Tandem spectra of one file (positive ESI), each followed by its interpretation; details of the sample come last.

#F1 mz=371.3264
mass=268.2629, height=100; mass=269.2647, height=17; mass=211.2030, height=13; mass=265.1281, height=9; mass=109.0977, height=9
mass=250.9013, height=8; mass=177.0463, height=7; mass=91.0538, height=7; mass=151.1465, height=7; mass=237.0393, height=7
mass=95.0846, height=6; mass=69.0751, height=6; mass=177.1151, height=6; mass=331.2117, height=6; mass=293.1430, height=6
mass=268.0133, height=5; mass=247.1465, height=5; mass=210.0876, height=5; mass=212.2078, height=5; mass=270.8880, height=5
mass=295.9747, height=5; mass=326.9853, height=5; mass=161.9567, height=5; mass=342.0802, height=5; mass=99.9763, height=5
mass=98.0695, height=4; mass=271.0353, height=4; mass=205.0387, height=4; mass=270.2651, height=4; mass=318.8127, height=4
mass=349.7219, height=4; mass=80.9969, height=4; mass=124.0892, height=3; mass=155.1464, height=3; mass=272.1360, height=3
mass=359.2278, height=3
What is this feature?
Composition C21H43N2O3+; not identified further. tR 6.1 min.
Peaks: 268.2629 = C17H34NO+ | 95.0846 = C7H11+ | 91.0538 = C7H7+

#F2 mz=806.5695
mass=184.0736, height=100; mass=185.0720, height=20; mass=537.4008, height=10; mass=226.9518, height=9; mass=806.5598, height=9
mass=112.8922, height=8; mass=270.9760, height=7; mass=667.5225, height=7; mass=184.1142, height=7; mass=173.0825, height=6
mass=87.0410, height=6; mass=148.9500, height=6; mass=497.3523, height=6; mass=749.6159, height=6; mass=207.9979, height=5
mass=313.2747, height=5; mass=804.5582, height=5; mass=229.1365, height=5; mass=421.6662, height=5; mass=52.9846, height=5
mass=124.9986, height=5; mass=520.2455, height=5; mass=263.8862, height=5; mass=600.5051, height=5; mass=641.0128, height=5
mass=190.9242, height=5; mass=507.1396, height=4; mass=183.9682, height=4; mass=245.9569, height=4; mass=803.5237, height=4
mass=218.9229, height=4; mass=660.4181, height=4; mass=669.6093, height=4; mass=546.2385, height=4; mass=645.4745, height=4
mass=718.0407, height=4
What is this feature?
Lipid: PC 38:6 (C46H80NO8P, [M+H]+). tR 13.2 min.
Peaks: 667.5225 = C43H72O3P+ | 313.2747 = C19H37O3+

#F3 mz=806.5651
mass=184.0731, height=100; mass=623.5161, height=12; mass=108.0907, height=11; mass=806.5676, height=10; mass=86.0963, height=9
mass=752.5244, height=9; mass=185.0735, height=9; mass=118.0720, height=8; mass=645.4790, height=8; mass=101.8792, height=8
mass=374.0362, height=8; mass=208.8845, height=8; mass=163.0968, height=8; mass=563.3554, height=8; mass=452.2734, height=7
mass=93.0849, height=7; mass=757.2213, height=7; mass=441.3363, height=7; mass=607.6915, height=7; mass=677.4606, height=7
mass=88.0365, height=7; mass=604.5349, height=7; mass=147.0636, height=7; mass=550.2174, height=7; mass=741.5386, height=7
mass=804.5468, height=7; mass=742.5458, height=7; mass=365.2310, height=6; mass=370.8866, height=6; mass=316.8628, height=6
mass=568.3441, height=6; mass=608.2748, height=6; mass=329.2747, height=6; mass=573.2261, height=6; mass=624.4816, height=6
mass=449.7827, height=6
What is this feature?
Lipid: PC 38:6 (C46H80NO8P, [M+H]+). Sum composition; the individual chains are not resolved. tR 10.6 min.
Peaks: 806.5676 = C46H81NO8P+ precursor | 752.5244 = C42H75NO8P+ (C4H6 lost) | 741.5386 = C42H78O8P+ (C4H3N lost) | 365.2310 = C21H33O5+ | 163.0968 = C7H15O4+ | 86.0963 = C5H12N+

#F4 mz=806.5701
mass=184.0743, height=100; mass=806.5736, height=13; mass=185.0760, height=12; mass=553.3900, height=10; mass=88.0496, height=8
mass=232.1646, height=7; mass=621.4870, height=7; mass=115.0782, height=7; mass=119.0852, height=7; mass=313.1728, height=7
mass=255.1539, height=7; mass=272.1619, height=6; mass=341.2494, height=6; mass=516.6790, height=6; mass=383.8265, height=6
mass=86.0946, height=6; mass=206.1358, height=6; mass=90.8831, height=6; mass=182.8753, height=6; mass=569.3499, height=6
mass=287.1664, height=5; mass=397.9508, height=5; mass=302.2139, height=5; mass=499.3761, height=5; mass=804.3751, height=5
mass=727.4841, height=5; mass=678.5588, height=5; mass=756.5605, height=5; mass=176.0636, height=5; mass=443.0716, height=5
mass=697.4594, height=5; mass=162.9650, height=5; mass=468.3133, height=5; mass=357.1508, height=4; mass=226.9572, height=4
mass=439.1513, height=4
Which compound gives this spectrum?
PC 38:6, C46H80NO8P, [M+H]+; phosphatidylcholine by its class-specific fragments. tR 11.1 min.
Peaks: 806.5736 = C46H81NO8P+ precursor | 678.5588 = C41H77NO4P+ | 553.3900 = C35H53O5+ | 468.3133 = C29H42NO4+ | 341.2494 = C23H33O2+ | 272.1619 = C10H27NO5P+ | 119.0852 = C9H11+

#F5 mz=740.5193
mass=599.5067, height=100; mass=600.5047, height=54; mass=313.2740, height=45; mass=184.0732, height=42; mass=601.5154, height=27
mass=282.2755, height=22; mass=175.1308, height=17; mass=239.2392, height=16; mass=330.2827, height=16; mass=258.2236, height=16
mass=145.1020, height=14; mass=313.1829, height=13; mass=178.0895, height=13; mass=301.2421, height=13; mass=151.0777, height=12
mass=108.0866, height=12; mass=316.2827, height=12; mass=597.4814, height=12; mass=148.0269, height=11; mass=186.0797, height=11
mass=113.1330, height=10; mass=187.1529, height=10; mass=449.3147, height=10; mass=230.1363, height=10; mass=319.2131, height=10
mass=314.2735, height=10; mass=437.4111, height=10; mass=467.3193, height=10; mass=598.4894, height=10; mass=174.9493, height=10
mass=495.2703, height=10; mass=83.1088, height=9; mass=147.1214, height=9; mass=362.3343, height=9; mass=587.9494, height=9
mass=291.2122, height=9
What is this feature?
Composition C41H75NO8P+; not identified further. Likely class: Glycerophospholipids. tR 9.8 min.
Peaks: 601.5154 = C39H69O4+ | 599.5067 = C39H67O4+ | 449.3147 = C26H43NO5+• | 316.2827 = C18H38NO3+ | 313.2740 = C19H37O3+ | 313.1829 = C23H23N+• | 291.2122 = C22H27+ | 145.1020 = C11H13+ | 113.1330 = C8H17+

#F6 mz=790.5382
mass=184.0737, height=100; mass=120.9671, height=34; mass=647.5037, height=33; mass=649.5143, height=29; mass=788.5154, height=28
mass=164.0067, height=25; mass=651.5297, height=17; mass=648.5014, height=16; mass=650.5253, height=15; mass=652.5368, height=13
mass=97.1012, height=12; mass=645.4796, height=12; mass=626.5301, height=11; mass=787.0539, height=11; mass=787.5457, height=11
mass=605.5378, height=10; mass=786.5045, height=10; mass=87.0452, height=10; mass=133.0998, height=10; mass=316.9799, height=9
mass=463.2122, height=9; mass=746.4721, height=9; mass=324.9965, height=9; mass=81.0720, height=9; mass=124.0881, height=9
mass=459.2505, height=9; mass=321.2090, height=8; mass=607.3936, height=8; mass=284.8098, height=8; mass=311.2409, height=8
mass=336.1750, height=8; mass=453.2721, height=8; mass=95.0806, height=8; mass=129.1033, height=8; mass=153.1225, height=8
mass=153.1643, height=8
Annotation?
Best ion formula, uncertain: C45H77NO8P+. Likely class: Glycerophospholipids. tR 10.1 min.
Peaks: 746.4721 = C42H69NO8P+ (C3H8 lost) | 650.5253 = C39H73NO4P+ | 648.5014 = C42H66NO4+ | 459.2505 = C23H40O7P+ | 336.1750 = C25H22N+ | 153.1643 = C11H21+ | 97.1012 = C7H13+

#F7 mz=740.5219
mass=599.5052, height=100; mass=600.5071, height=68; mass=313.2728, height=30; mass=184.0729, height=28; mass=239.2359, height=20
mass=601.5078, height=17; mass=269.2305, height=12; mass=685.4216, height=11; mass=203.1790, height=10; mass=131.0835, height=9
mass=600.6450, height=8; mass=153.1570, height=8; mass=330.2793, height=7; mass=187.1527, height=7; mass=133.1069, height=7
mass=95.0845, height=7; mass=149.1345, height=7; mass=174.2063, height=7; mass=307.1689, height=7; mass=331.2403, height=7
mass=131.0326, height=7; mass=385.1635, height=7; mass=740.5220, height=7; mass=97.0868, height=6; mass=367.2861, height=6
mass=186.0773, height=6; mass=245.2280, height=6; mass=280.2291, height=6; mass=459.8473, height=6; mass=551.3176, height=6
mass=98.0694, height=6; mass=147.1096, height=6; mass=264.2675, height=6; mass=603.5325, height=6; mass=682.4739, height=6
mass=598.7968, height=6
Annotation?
Composition C41H75NO8P+; not identified further. Likely class: Glycerophospholipids. tR 9.8 min.
Peaks: 740.5220 = C41H75NO8P+ precursor | 603.5325 = C39H71O4+ | 599.5052 = C39H67O4+ | 367.2861 = C22H39O4+ | 330.2793 = C22H36NO+ | 313.2728 = C19H37O3+ | 307.1689 = C21H23O2+ | 264.2675 = C18H34N+ | 239.2359 = C16H31O+ | 203.1790 = C15H23+

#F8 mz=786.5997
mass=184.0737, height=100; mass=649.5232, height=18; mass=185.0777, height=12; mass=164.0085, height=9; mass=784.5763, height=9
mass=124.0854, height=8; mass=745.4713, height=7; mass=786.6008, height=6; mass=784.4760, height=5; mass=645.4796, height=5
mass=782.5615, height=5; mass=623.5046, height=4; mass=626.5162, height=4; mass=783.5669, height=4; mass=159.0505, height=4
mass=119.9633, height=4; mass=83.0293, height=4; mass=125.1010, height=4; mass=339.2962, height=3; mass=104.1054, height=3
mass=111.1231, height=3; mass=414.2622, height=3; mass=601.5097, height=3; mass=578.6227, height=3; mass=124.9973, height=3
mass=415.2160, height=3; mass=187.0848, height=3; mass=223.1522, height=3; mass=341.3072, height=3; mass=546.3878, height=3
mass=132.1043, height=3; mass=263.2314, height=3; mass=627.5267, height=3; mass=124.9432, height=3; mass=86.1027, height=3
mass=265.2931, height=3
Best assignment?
Fragments are those of a phosphatidylcholine. Mass fits PC 36:2, C44H84NO8P, as [M+H]+. tR 9.9 min.
Peaks: 786.6008 = C44H85NO8P+ precursor | 649.5232 = C39H72NO4P+•

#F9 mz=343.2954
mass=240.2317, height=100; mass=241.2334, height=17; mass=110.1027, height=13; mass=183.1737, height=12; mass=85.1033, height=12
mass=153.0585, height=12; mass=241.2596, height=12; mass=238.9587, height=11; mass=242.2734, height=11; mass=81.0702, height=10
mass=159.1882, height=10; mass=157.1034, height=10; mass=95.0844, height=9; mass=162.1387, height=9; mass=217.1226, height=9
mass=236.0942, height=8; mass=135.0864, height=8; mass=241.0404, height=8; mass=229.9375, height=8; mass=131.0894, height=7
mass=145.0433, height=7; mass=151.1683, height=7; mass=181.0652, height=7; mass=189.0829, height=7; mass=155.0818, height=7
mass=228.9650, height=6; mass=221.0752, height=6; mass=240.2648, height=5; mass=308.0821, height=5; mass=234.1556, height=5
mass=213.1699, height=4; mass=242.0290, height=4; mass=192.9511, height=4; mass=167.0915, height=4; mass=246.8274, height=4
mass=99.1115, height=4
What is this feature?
Composition C19H39N2O3+; not identified further. Likely class: Carboxylic acids and derivatives. tR 5.5 min.
Peaks: 240.2317 = C15H30NO+ | 183.1737 = C12H23O+ | 155.0818 = C7H11N2O2+ | 81.0702 = C6H9+

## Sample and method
Sample origin: Mus musculus
MS platform: maXis
Study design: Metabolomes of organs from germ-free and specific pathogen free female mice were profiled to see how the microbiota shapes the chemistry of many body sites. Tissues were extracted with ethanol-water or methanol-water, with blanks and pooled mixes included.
Health: healthy
Method: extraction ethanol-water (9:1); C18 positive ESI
Genotype: germ free
Extract: ethanol-water (9:1)
Sex: female
Project: 3D Germ Free and Specific Pathogen Free Mice
